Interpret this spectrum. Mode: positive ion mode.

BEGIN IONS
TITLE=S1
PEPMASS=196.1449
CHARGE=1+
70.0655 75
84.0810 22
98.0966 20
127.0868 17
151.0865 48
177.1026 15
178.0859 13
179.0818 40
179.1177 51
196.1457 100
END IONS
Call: Ion formula C10H18N3O+; adduct and structure open. Another ion of the same compound would help confirm this. Observed at 38 s.
Peaks: m/z 70.0655 C4H8N+; m/z 84.0810 C5H10N+; m/z 98.0966 C6H12N+ loss of C4H6N2O; m/z 127.0868 C6H11N2O+ loss of C4H7N; m/z 151.0865 C8H11N2O+ loss of C2H7N; m/z 179.1177 C10H15N2O+ loss of NH3; m/z 196.1457 C10H18N3O+ (precursor)

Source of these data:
Organism or sample type: Homo sapiens
MS platform: Q Exactive
Material: tooth crown (enamel and dentin)
Treatment: hydrogen peroxide bleaching
Method: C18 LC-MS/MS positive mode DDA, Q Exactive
Study: phase 3 300 human teeth samples
Repository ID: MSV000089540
